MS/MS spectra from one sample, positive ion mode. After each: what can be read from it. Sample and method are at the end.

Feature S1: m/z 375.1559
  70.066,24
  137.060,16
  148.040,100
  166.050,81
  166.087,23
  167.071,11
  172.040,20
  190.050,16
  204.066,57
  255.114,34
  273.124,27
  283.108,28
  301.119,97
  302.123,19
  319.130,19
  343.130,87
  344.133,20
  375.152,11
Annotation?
Ion C19H23N2O6+, likely [M+H]+ of C19H22N2O6; structure open. RT = 10.3 min.
Annotated peaks: 343.130 C18H19N2O5+ (CH4O lost); 319.130 C16H19N2O5+ (C3H4O lost); 301.119 C16H17N2O4+ (C3H6O2 lost); 283.108 C16H15N2O3+ (C3H8O3 lost); 273.124 C15H17N2O3+; 255.114 C15H15N2O2+; 204.066 C11H10NO3+; 190.050 C10H8NO3+; 172.040 C10H6NO2+; 167.071 C9H11O3+; 166.087 C9H12NO2+; 166.050 C8H8NO3+; 148.040 C8H6NO2+; 137.060 C8H9O2+; 70.066 C4H8N+

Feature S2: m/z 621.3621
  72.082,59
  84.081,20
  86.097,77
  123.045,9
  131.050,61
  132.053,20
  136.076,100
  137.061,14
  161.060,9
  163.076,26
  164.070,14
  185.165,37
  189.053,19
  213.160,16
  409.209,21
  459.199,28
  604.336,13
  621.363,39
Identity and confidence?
Ion C30H49N6O8+, likely [M+H]+ of C30H48N6O8; structure open. RT = 10.5 min.
Annotated peaks: 621.363 C30H49N6O8+ precursor; 409.209 C19H29N4O6+; 185.165 C10H21N2O+; 164.070 C7H8N4O+•; 163.076 C10H11O2+; 161.060 C10H9O2+; 137.061 C8H9O2+; 136.076 C8H10NO+; 131.050 C9H7O+; 123.045 C7H7O2+; 86.097 C5H12N+; 84.081 C5H10N+; 72.082 C4H10N+

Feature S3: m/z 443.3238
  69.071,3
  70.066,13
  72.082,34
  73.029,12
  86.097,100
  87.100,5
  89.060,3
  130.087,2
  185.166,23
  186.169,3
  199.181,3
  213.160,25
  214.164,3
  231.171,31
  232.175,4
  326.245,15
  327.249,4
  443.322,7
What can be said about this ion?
Ion C22H43N4O5+, likely [M+H]+ of C22H42N4O5; structure open. Likely class: Polypeptides. RT = 10.5 min.
Structure candidates for C22H42N4O5 [M+H]+, most likely first: CC(C)CC(NC(=O)C(NC(=O)C(CC(C)C)NC(=O)C(N)C(C)C)C(C)C)C(=O)O 11%; something else 89%
Annotated peaks: 443.322 C22H43N4O5+ precursor; 326.245 C17H32N3O3+; 231.171 C11H23N2O3+; 213.160 C11H21N2O2+; 185.166 C10H21N2O+; 86.097 C5H12N+; 73.029 C3H5O2+; 72.082 C4H10N+; 70.066 C4H8N+

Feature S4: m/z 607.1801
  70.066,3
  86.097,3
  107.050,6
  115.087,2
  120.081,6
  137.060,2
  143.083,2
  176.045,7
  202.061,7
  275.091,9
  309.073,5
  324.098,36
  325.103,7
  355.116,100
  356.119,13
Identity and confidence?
Ion C27H36KO13+, likely [M+K]+ of C27H36O13; structure open. Likely class: Stilbenes. This ion alone may not settle the call. RT = 10.4 min.
Annotated peaks: 355.116 C15H24KO7+; 324.098 C14H21KO6+•; 275.091 C10H20KO6+; 107.050 C7H7O+

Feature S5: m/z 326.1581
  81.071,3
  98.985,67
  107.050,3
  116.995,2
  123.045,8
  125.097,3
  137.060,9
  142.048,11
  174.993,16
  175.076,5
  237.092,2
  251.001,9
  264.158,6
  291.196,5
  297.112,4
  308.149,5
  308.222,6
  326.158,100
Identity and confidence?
Ion C14H25NNaO6+, likely [M+Na]+ of C14H25NO6; structure open. This ion alone may not settle the call. RT = 10.5 min.
Annotated peaks: 326.158 C14H25NNaO6+ precursor; 308.149 C14H23NNaO5+ (H2O lost); 264.158 C13H23NNaO3+ (CH2O3 lost); 175.076 C11H11O2+; 142.048 C4H9NNaO3+; 137.060 C8H9O2+; 125.097 C8H13O+; 123.045 C7H7O2+; 81.071 C6H9+

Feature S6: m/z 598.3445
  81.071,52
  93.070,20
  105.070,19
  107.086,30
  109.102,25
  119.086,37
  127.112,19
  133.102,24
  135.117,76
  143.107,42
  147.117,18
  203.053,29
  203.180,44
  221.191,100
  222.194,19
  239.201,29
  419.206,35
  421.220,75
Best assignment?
Ion C27H52NO13+, likely [M+NH4]+ of C27H48O13; structure open. RT = 10.6 min.
Annotated peaks: 239.201 C15H27O2+; 221.191 C15H25O+; 203.180 C15H23+; 147.117 C11H15+; 143.107 C8H15O2+; 135.117 C10H15+; 133.102 C10H13+; 127.112 C8H15O+; 119.086 C9H11+; 109.102 C8H13+; 107.086 C8H11+; 105.070 C8H9+; 93.070 C7H9+; 81.071 C6H9+

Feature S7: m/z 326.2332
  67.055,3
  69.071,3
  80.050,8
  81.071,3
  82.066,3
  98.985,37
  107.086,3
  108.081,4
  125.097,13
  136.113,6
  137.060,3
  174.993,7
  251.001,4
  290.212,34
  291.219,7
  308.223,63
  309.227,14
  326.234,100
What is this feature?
The ion is C18H32NO4+. RT = 10.6 min.
Annotated peaks: 326.234 C18H32NO4+ precursor; 308.223 C18H30NO3+ (H2O lost); 290.212 C18H28NO2+ (2 H2O lost); 137.060 C8H9O2+; 136.113 C9H14N+; 125.097 C8H13O+; 108.081 C7H10N+; 107.086 C8H11+; 82.066 C5H8N+; 81.071 C6H9+; 80.050 C5H6N+; 69.071 C5H9+; 67.055 C5H7+

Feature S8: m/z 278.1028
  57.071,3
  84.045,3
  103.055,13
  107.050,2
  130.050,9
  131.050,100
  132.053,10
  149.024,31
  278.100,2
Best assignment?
The ion is C14H16NO5+. RT = 10.6 min.
Annotated peaks: 149.024 C8H5O3+; 131.050 C9H7O+; 130.050 C5H8NO3+; 103.055 C8H7+

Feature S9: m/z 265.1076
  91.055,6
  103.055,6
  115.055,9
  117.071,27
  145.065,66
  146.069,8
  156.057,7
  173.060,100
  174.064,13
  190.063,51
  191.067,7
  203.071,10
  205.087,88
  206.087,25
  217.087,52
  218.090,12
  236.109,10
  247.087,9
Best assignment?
No confident match or formula. RT = 10.5 min

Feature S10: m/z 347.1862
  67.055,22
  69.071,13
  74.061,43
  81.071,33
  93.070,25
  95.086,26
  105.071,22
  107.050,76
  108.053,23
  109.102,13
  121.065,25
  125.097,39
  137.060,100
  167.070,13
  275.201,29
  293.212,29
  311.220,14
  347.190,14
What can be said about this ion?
The ion is C20H27O5+. RT = 10.5 min.
Annotated peaks: 347.190 C20H27O5+ precursor; 137.060 C8H9O2+; 125.097 C8H13O+; 121.065 C8H9O+; 109.102 C8H13+; 107.050 C7H7O+; 105.071 C8H9+; 95.086 C7H11+; 93.070 C7H9+; 81.071 C6H9+; 69.071 C5H9+; 67.055 C5H7+

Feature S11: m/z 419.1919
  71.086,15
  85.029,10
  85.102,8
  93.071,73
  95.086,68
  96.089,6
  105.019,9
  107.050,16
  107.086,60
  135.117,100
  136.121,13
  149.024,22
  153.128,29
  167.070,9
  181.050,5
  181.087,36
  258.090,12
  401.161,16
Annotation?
Tentative composition C19H31O10+. RT = 10.4 min.
Annotated peaks: 181.087 C10H13O3+; 181.050 C9H9O4+; 167.070 C9H11O3+; 153.128 C10H17O+; 149.024 C8H5O3+; 135.117 C10H15+; 107.086 C8H11+; 107.050 C7H7O+; 105.019 C3H5O4+; 95.086 C7H11+; 93.071 C7H9+; 85.102 C6H13+; 85.029 C4H5O2+; 71.086 C5H11+

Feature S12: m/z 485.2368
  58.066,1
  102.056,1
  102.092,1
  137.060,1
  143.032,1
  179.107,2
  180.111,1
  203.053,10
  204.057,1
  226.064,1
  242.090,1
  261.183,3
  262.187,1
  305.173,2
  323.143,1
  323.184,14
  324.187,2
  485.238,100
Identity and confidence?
Ion C22H38NaO10+, likely [M+Na]+ of C22H38O10; structure open. RT = 10.4 min.
Annotated peaks: 485.238 C22H38NaO10+ precursor; 323.184 C16H28NaO5+; 305.173 C16H26NaO4+; 261.183 C15H26NaO2+; 203.053 C6H12NaO6+; 179.107 C11H15O2+; 143.032 C4H8NaO4+

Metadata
Organism: Cyrtopodium glutiniferum
MS platform: Q Exactive Plus
Preparation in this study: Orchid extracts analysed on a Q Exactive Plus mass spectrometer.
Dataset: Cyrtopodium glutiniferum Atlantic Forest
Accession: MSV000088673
